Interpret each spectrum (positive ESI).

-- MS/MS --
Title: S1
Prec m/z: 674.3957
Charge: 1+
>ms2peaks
> 83.050,65 [C5H7O+]
> 87.045,75 [C4H7O2+]
> 89.060,458 [C4H9O2+]
> 101.060,41 [C5H9O2+]
> 109.065,50 [C7H9O+]
> 111.044,215 [C6H7O2+]
> 127.075,47 [C7H11O2+]
> 129.055,52 [C6H9O3+]
> 133.086,222
> 137.060,106 [C8H9O2+]
> 155.070,999
> 156.073,92
> 173.081,563 [C8H13O4+]
> 174.084,54
> 177.112,47 [C8H17O4+]
> 181.086,48 [C10H13O3+]
> 199.096,79 [C10H15O4+]
> 217.107,286 [C10H17O5+]
> 218.110,34
> 261.133,309 [C12H21O6+]
> 262.136,48
> 305.159,119 [C14H25O7+]
> 349.185,55 [C16H29O8+]
> 393.211,36
> 657.368,43 [C30H57O15+ (loss of NH3)]
> 674.395,93 [C30H60NO15+ (precursor)]
Interpretation: Likely formula C30H56O15 ([M+NH4]+, ion C30H60NO15+). (p = 0.93). Retention 3.7 min.

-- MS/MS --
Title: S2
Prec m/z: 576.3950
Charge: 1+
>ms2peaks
> 87.045,49 [C4H7O2+]
> 87.081,257 [C5H11O+]
> 89.060,713 [C4H9O2+]
> 90.063,32
> 103.076,999 [C5H11O2+]
> 104.079,62
> 117.091,121 [C6H13O2+]
> 131.107,390 [C7H15O2+]
> 132.110,32
> 133.086,127
> 147.101,345 [C7H15O3+]
> 148.105,34
> 149.071,60
> 175.133,145 [C9H19O3+]
> 177.112,71 [C8H17O4+]
> 576.395,170 [C26H58NO12+ (precursor)]
Interpretation: Likely formula C26H54O12 ([M+NH4]+, ion C26H58NO12+). Likely class: Organooxygen compounds. (p = 1.00). Retention 3.7 min.
Structure candidates for C26H54O12 [M+NH4]+, most likely first: COCCOCCOCCOCCOCCOCCOCCOCCOCCOCCOCCOC(C)C (7%); CCCOCCOCCOCCOCCOCCOCCOCCOCCOCCOCCOCCOC (7%); none of these (86%)

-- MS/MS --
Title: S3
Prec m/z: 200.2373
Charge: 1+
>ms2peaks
> 85.102,25 [C6H13+]
> 116.144,183 [C7H18N+ (loss of C6H12)]
> 117.147,18
> 200.237,999 [C13H30N+ (precursor)]
Interpretation: Composition C13H30N+; not identified further. Likely class: Organonitrogen compounds. May be an in-source fragment. (p = 1.00). Retention 3.8 min.

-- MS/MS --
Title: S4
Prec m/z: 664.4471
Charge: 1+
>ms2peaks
> 87.045,58 [C4H7O2+]
> 87.081,285 [C5H11O+]
> 89.060,798 [C4H9O2+]
> 90.063,34
> 103.076,999 [C5H11O2+]
> 104.079,56
> 117.091,152 [C6H13O2+]
> 131.107,385 [C7H15O2+]
> 133.086,161
> 147.101,344 [C7H15O3+]
> 161.117,37
> 175.133,135 [C9H19O3+]
> 177.112,65 [C8H17O4+]
> 664.447,156 [C30H66NO14+ (precursor)]
Interpretation: Likely formula C30H62O14 ([M+NH4]+, ion C30H66NO14+). (p = 0.99). Retention 3.8 min.

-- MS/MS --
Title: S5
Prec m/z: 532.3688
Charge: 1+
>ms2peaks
> 87.045,32
> 87.081,267 [C5H11O+]
> 89.060,695 [C4H9O2+]
> 90.063,30
> 103.076,999 [C5H11O2+]
> 104.079,61
> 117.091,117 [C6H13O2+]
> 131.107,416 [C7H15O2+]
> 132.110,35
> 133.086,132
> 147.101,346 [C7H15O3+]
> 148.105,34
> 175.133,150 [C9H19O3+]
> 177.112,59 [C8H17O4+]
> 532.369,174 [C24H54NO11+ (precursor)]
Interpretation: Likely formula C24H50O11 ([M+NH4]+, ion C24H54NO11+). Likely class: Organooxygen compounds. (p = 1.00). Retention 3.6 min.
Structure candidates for C24H50O11 [M+NH4]+, most likely first: CCCOCCOCCOCCOCCOCCOCCOCCOCCOCCOCCOC (30%); COCCOCCOCCOCCOCCOCCOCCOCCOCCOCCOC(C)C (27%); none of these (43%)

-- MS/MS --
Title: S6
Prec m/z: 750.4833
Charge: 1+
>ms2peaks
> 85.065,279 [C5H9O+]
> 87.045,616 [C4H7O2+]
> 89.060,341 [C4H9O2+]
> 103.076,999 [C5H11O2+]
> 104.079,62
> 117.091,153 [C6H13O2+]
> 129.091,297 [C7H13O2+]
> 133.086,210
> 147.101,319 [C7H15O3+]
> 173.117,135 [C9H17O3+]
> 177.112,49 [C8H17O4+]
> 750.484,127 [C34H72NO16+ (precursor)]
Interpretation: Likely formula C34H68O16 ([M+NH4]+, ion C34H72NO16+). (p = 0.98). Retention 3.8 min.
Structure candidates for C34H68O16 [M+NH4]+, most likely first: C=CCOCCOCCOCCOCCOCCOCCOCCOCCOCCOCCOCCOCCOCCOCCOCCOC (44%); C=C(C)OCCOCCOCCOCCOCCOCCOCCOCCOCCOCCOCCOCCOCCOCCOCCOC (in silico) (3%); C=COCCCOCCOCCOCCOCCOCCOCCOCCOCCOCCOCCOCCOCCOCCOCCOC (3%); COCCOCCOCCOCCOCCOCCOCCOCCOCCOCCOCCOCCOCCOCCOC1CCCCO1 (in silico) (3%); none of these (47%)

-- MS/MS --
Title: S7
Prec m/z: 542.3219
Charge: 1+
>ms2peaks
> 83.050,55 [C5H7O+]
> 85.066,53 [C5H9O+]
> 87.045,160 [C4H7O2+]
> 89.060,488 [C4H9O2+]
> 99.082,59 [C6H11O+]
> 101.060,92 [C5H9O2+]
> 103.077,207 [C5H11O2+]
> 111.046,208 [C6H7O2+]
> 127.077,55
> 129.055,72 [C6H9O3+]
> 129.091,69 [C7H13O2+]
> 133.086,308
> 137.062,65 [C8H9O2+]
> 147.103,50 [C7H15O3+]
> 149.073,51
> 155.070,999
> 156.074,116
> 173.081,666 [C8H13O4+]
> 177.113,77 [C8H17O4+]
> 199.099,54
> 217.107,370 [C10H17O5+]
> 261.133,362 [C12H21O6+]
> 262.137,67
> 305.165,140
> 349.191,53
> 393.218,49
> 525.289,126 [C24H45O12+ (loss of NH3)]
> 542.322,115 [C24H48NO12+ (precursor)]
Interpretation: Likely formula C24H44O12 ([M+NH4]+, ion C24H48NO12+). Likely class: Carboxylic acids and derivatives. (p = 0.92). Retention 3.6 min.

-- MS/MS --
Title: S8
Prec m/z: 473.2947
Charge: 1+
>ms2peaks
> 87.045,70 [C4H7O2+]
> 89.060,609 [C4H9O2+]
> 90.063,35
> 103.076,999 [C5H11O2+]
> 104.079,86
> 117.091,35 [C6H13O2+]
> 133.086,343
> 147.101,303 [C7H15O3+]
> 148.105,43
> 149.071,56
> 177.112,67 [C8H17O4+]
> 193.097,35
> 219.076,45
> 297.190,36 [C13H29O7+]
Interpretation: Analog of undecaethylene glycol (OCCOCCOCCOCCOCCOCCOCCOCCOCCOCCOCCO); mass difference -30.0106, -CH2O. 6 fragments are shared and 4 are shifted. Formula C21H44O11, [M+H]+. Treat the relationship as a lead only. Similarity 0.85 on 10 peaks. Retention 3.7 min.

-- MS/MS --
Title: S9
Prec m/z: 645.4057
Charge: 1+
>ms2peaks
> 85.065,245 [C5H9O+]
> 87.045,506 [C4H7O2+]
> 89.060,303 [C4H9O2+]
> 103.076,999 [C5H11O2+]
> 104.079,55
> 117.091,133 [C6H13O2+]
> 129.091,266 [C7H13O2+]
> 133.086,164
> 147.101,268 [C7H15O3+]
> 173.117,90 [C9H17O3+]
> 177.112,31
Interpretation: Composition C30H61O14+; not identified further. Likely class: Organooxygen compounds. (p = 1.00). Retention 3.7 min.

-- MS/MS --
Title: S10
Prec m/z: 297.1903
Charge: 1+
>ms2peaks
> 89.060,801 [C4H9O2+]
> 90.063,41
> 103.076,999 [C5H11O2+]
> 104.079,70
> 123.092,89
> 133.065,37
> 133.086,365
> 147.101,187 [C7H15O3+]
> 149.071,117
> 177.112,60 [C8H17O4+]
> 297.190,41 [C13H29O7+ (precursor)]
Interpretation: Likely formula C13H28O7 ([M+H]+, ion C13H29O7+). Likely class: Organooxygen compounds. (p = 0.99). Retention 3.8 min.
Structure candidates for C13H28O7 [M+H]+, most likely first: hexaethylene glycol monomethyl ether, COCCOCCOCCOCCOCCOCCO (56%); none of these (44%)

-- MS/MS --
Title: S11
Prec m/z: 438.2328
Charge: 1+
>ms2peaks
> 83.050,54 [C5H7O+]
> 89.060,60 [C4H9O2+]
> 100.052,129
> 101.060,33
> 111.044,233 [C6H7O2+]
> 115.076,78 [C6H11O2+]
> 129.055,90 [C6H9O3+]
> 143.070,102 [C7H11O3+]
> 155.070,679
> 156.074,73
> 161.081,102 [C7H13O4+]
> 173.081,286 [C8H13O4+]
> 174.084,31
> 187.096,999 [C9H15O4+]
> 188.100,118
> 190.180,51 [C10H24NO2+]
> 217.107,392 [C10H17O5+]
> 218.110,45
> 249.133,41 [C11H21O6+]
> 261.133,133 [C12H21O6+]
> 389.180,79 [C18H29O9+ (loss of CH7NO)]
> 403.196,182 [C19H31O9+ (loss of H2O + NH3)]
> 404.199,50
Interpretation: Likely formula C19H32O10 ([M+NH4]+, ion C19H36NO10+). Likely class: Carboxylic acids and derivatives. (p = 0.99). Retention 3.9 min.

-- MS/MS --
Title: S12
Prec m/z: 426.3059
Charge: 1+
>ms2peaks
> 87.045,56 [C4H7O2+]
> 89.060,76 [C4H9O2+]
> 103.076,999 [C5H11O2+]
> 104.079,41
> 117.091,39
> 133.086,36
> 147.101,434 [C7H15O3+]
> 148.105,39
> 426.306,644 [C20H44NO8+ (precursor)]
Interpretation: Composition C20H44NO8+; not identified further. (p = 0.96). Retention 3.7 min.

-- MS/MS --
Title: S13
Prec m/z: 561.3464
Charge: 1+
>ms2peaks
> 87.045,124 [C4H7O2+]
> 89.060,879 [C4H9O2+]
> 90.063,38
> 103.076,999 [C5H11O2+]
> 104.079,62
> 107.071,100 [C4H11O3+]
> 117.091,49 [C6H13O2+]
> 123.092,62
> 133.086,446
> 147.101,273 [C7H15O3+]
> 149.071,53
> 167.118,44
> 177.112,82 [C8H17O4+]
> 219.076,239
> 220.080,31
> 281.113,64
> 325.139,32
Interpretation: Likely formula C25H52O13 ([M+H]+, ion C25H53O13+). Likely class: Organooxygen compounds. (p = 0.98). Retention 3.9 min.
Structure candidates for C25H52O13 [M+H]+, most likely first: COCCOCCOCCOCCOCCOCCOCCOCCOCCOCCOCCOCCO (51%); none of these (49%)

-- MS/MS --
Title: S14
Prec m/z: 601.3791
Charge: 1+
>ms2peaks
> 85.065,273 [C5H9O+]
> 87.045,573 [C4H7O2+]
> 89.060,303 [C4H9O2+]
> 103.076,999 [C5H11O2+]
> 104.079,57
> 117.091,109 [C6H13O2+]
> 129.091,229 [C7H13O2+]
> 133.086,147
> 147.102,229 [C7H15O3+]
> 173.117,67 [C9H17O3+]
Interpretation: Composition C28H57O13+; not identified further. (p = 1.00). Retention 3.6 min.

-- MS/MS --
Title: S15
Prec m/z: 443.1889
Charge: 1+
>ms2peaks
> 83.086,49 [C6H11+]
> 87.045,100 [C4H7O2+]
> 89.060,297 [C4H9O2+]
> 103.076,999 [C5H11O2+]
> 104.079,52
> 106.065,42
> 108.069,38
> 117.091,75 [C6H13O2+]
> 123.092,687
> 129.091,31
> 133.086,185
> 147.101,314 [C7H15O3+]
> 148.105,33
> 149.071,261
> 155.070,32
> 177.112,54 [C8H17O4+]
> 187.097,31
> 193.061,83
> 251.102,119
> 257.099,179 [C10H18NaO6+]
> 271.155,60
> 283.115,68 [C12H20NaO6+]
> 297.134,74
> 323.113,34
> 327.155,42
> 409.233,31
> 443.188,960 [C19H32NaO10+ (precursor)]
Interpretation: Likely formula C19H32O10 ([M+Na]+, ion C19H32NaO10+). This ion alone may not settle the call. (p = 0.93). Retention 3.9 min.

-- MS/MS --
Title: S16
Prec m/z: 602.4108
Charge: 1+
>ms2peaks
> 87.044,73 [C4H7O2+]
> 89.060,169 [C4H9O2+]
> 103.076,999 [C5H11O2+]
> 104.079,33
> 117.091,90 [C6H13O2+]
> 133.086,114
> 147.101,324 [C7H15O3+]
> 602.410,603 [C28H60NO12+ (precursor)]
Interpretation: Likely formula C28H56O12 ([M+NH4]+, ion C28H60NO12+). (p = 0.92). Retention 3.9 min.

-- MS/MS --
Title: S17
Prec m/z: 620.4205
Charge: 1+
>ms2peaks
> 87.044,50 [C4H7O2+]
> 87.081,269 [C5H11O+]
> 89.060,752 [C4H9O2+]
> 90.063,37
> 103.076,999 [C5H11O2+]
> 104.079,63
> 117.091,137 [C6H13O2+]
> 131.107,379 [C7H15O2+]
> 132.110,33
> 133.086,169
> 147.101,352 [C7H15O3+]
> 175.133,152 [C9H19O3+]
> 177.112,57 [C8H17O4+]
> 620.421,165 [C28H62NO13+ (precursor)]
Interpretation: Likely formula C28H58O13 ([M+NH4]+, ion C28H62NO13+). Likely class: Organooxygen compounds. (p = 1.00). Retention 3.8 min.
Structure candidates for C28H58O13 [M+NH4]+, most likely first: CCCOCCOCCOCCOCCOCCOCCOCCOCCOCCOCCOCCOCCOC (30%); COCCOCCOCCOCCOCCOCCOCCOCCOCCOCCOCCOCCOC(C)C (30%); none of these (40%)

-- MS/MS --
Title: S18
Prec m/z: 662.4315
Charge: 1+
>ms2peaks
> 85.065,247 [C5H9O+]
> 87.045,562 [C4H7O2+]
> 89.060,315 [C4H9O2+]
> 103.076,999 [C5H11O2+]
> 104.079,58
> 117.091,128 [C6H13O2+]
> 129.091,282 [C7H13O2+]
> 133.086,169
> 147.101,320 [C7H15O3+]
> 173.117,124 [C9H17O3+]
> 177.112,46 [C8H17O4+]
> 662.431,124 [C30H64NO14+ (precursor)]
Interpretation: Likely formula C30H60O14 ([M+NH4]+, ion C30H64NO14+). Likely class: Organooxygen compounds. (p = 0.97). Retention 3.7 min.
Structure candidates for C30H60O14 [M+NH4]+, most likely first: C=CCOCCOCCOCCOCCOCCOCCOCCOCCOCCOCCOCCOCCOCCOC (30%); COCCOCCOCCOCCOCCOCCOCCOCCOCCOCCOCCOCCOC1CCCCO1 (11%); COCCOCCOCCOCCOCCOCCOCCOCCOCCOCCOCCOCCC(=O)OC(C)(C)C (5%); C=COCCCOCCOCCOCCOCCOCCOCCOCCOCCOCCOCCOCCOCCOC (4%); none of these (50%)

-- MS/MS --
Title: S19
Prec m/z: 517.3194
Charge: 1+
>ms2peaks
> 87.045,85 [C4H7O2+]
> 89.060,737 [C4H9O2+]
> 90.063,35
> 103.076,999 [C5H11O2+]
> 104.079,81
> 117.091,45 [C6H13O2+]
> 123.092,33
> 133.086,435
> 134.089,35
> 147.101,312 [C7H15O3+]
> 148.105,31
> 177.112,93 [C8H17O4+]
Interpretation: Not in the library, but it fragments like undecaethylene glycol (OCCOCCOCCOCCOCCOCCOCCOCCOCCOCCOCCO) offset by +14.0157 = +CH2. (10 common, 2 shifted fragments) That gives C23H48O12 ([M+H]+). Treat the relationship as a lead only. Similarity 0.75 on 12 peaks. Retention 3.8 min.

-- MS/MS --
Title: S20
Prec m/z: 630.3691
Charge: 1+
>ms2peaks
> 83.050,67 [C5H7O+]
> 87.045,60 [C4H7O2+]
> 89.060,422 [C4H9O2+]
> 101.060,34
> 109.065,45 [C7H9O+]
> 111.044,206 [C6H7O2+]
> 127.076,38
> 129.055,42 [C6H9O3+]
> 133.086,222
> 137.060,94 [C8H9O2+]
> 155.070,999
> 156.074,98
> 173.081,636 [C8H13O4+]
> 174.084,62
> 177.112,40 [C8H17O4+]
> 181.086,38
> 199.096,70 [C10H15O4+]
> 217.107,327 [C10H17O5+]
> 218.110,39
> 261.133,370 [C12H21O6+]
> 262.136,52
> 305.159,148 [C14H25O7+]
> 349.185,62 [C16H29O8+]
> 393.211,45 [C18H33O9+]
> 613.343,70 [C28H53O14+ (loss of NH3)]
> 630.369,99 [C28H56NO14+ (precursor)]
Interpretation: Likely formula C28H52O14 ([M+NH4]+, ion C28H56NO14+). (p = 0.92). Retention 3.6 min.

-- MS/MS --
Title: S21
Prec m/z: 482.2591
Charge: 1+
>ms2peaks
> 83.050,90 [C5H7O+]
> 89.060,36
> 97.065,40
> 101.060,43 [C5H9O2+]
> 111.044,633 [C6H7O2+]
> 112.047,41
> 115.075,216 [C6H11O2+]
> 129.055,130 [C6H9O3+]
> 143.070,385 [C7H11O3+]
> 144.074,38
> 155.070,920
> 156.073,90
> 161.081,252 [C7H13O4+]
> 173.081,466 [C8H13O4+]
> 174.084,47
> 187.096,982 [C9H15O4+]
> 188.100,112
> 199.096,72 [C10H15O4+]
> 217.107,999 [C10H17O5+]
> 218.110,133
> 249.133,266 [C11H21O6+]
> 250.136,37
> 252.093,86
> 261.133,229 [C12H21O6+]
> 262.136,36
> 403.195,106 [C19H31O9+ (loss of C2H9NO2)]
> 433.206,151 [C20H33O10+ (loss of CH7NO)]
> 434.209,42
Interpretation: Likely formula C21H36O11 ([M+NH4]+, ion C21H40NO11+). (p = 0.96). Retention 3.9 min.

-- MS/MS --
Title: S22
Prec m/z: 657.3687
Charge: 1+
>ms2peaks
> 83.050,70 [C5H7O+]
> 87.045,88 [C4H7O2+]
> 89.060,454 [C4H9O2+]
> 101.060,39
> 109.065,43 [C7H9O+]
> 111.044,206 [C6H7O2+]
> 127.075,47 [C7H11O2+]
> 129.055,52 [C6H9O3+]
> 133.086,222
> 137.060,92 [C8H9O2+]
> 155.070,999
> 156.073,84
> 173.081,535 [C8H13O4+]
> 174.084,50
> 177.112,33
> 181.086,38
> 199.096,75 [C10H15O4+]
> 217.107,261 [C10H17O5+]
> 218.110,35
> 261.133,264 [C12H21O6+]
> 262.136,39
> 305.159,82 [C14H25O7+]
Interpretation: Composition C30H57O15+; not identified further. (p = 0.95). Retention 3.7 min.

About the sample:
Sample origin: Homo sapiens
Acquired on: Q Exactive
Preparation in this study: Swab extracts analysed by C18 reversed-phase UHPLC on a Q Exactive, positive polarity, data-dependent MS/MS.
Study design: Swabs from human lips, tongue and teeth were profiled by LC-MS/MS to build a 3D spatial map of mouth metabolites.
Material: mouth swab
Method: C18 RP-UHPLC, Q Exactive, positive mode
Data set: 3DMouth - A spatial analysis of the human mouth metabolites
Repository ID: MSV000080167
